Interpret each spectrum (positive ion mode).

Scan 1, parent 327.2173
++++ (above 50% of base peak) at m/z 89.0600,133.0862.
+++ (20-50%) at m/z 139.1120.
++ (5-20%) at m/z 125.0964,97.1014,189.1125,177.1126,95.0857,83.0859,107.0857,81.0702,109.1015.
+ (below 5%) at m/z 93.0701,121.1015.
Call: Fragments: 139.1120 C9H15O+, 125.0964 C8H13O+. Best ion formula, uncertain: C18H31O5+. Estimated probability 0.72. It comes off at 9.8 min.

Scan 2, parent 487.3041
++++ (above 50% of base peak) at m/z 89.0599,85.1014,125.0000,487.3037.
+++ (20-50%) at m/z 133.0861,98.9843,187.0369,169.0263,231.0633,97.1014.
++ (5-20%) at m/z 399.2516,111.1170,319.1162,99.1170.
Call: Main product ions: 125.0000 C2H6O4P+, 89.0599 C4H9O2+, 85.1014 C6H13+. Likely formula C22H47O9P ([M+H]+, ion C22H48O9P+). Estimated probability 0.97. It comes off at 9.9 min.
Possible structures for C22H47O9P [M+H]+ (probability): CCCCCCCCCCCCOCCOCCOCCOCCOCCOP(=O)(O)O: 29%; something else: 71%

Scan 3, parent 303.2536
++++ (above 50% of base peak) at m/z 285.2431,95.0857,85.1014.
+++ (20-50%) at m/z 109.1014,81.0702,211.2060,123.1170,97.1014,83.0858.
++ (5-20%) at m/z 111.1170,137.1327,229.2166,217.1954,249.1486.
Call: Losses: H2O (water) to 285.2431. [M+H]+ of C17H34O4. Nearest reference: MG 14:0; the fit is partial. The spectrum gives chain length, not branching or attachment site. Class: monoacylglycerol. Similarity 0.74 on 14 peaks. It comes off at 10.0 min.

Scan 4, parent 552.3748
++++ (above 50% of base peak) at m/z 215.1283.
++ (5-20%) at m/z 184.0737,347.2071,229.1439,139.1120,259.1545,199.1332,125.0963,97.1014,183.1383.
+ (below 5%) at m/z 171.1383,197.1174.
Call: Peaks explained: 347.2071 C17H31O7+, 229.1439 C12H21O4+, 215.1283 C11H19O4+, 139.1120 C9H15O+. Likely formula C27H50O10 ([M+NH4]+, ion C27H54NO10+). Estimated probability 0.99. It comes off at 10.0 min.

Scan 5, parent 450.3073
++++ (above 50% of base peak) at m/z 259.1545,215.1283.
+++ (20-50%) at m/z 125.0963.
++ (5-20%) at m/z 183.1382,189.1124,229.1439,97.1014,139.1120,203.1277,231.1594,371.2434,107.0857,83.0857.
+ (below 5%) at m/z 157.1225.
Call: Peaks explained: 259.1545 C13H23O5+, 215.1283 C11H19O4+, 183.1382 C11H19O2+, 125.0963 C8H13O+. Likely formula C22H40O8 ([M+NH4]+, ion C22H44NO8+). Estimated probability 0.97. It comes off at 9.9 min.

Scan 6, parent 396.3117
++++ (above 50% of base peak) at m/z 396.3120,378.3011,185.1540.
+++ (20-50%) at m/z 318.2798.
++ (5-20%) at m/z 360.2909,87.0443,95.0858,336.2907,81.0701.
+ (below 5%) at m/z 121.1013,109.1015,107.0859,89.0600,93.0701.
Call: Peaks explained: 378.3011 C23H40NO3+, 360.2909 C23H38NO2+, 318.2798 C21H36NO+, 185.1540 C11H21O2+, 95.0858 C7H11+, 87.0443 C4H7O2+. Composition C23H42NO4+; not identified further. Estimated probability 1.00. It comes off at 9.8 min.

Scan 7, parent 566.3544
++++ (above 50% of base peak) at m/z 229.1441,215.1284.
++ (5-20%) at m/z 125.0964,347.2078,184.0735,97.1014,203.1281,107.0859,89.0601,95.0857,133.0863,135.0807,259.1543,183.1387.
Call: Fragments: 347.2078 C17H31O7+, 229.1441 C12H21O4+, 215.1284 C11H19O4+, 203.1281 C10H19O4+, 125.0964 C8H13O+, 97.1014 C7H13+. Likely formula C27H48O11 ([M+NH4]+, ion C27H52NO11+). Likely class: Carboxylic acids and derivatives. Estimated probability 0.99. It comes off at 9.8 min.

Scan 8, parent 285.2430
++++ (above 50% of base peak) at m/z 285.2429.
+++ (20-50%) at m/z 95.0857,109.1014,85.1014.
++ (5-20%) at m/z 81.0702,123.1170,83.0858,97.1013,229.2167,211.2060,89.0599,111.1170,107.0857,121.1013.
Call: Assigned ions: 109.1014 C8H13+, 95.0857 C7H11+, 85.1014 C6H13+. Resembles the [M+H-H2O]+ spectrum of MG 18:1 (m/z 339.2894); the precursor differs by -C4H6. Ion formula C17H33O3+. The formula is firmer than the structure. May be an in-source fragment of scan 3. It comes off at 10.0 min.

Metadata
Source given for the study: environmental samples
MS platform: Q Exactive
Sample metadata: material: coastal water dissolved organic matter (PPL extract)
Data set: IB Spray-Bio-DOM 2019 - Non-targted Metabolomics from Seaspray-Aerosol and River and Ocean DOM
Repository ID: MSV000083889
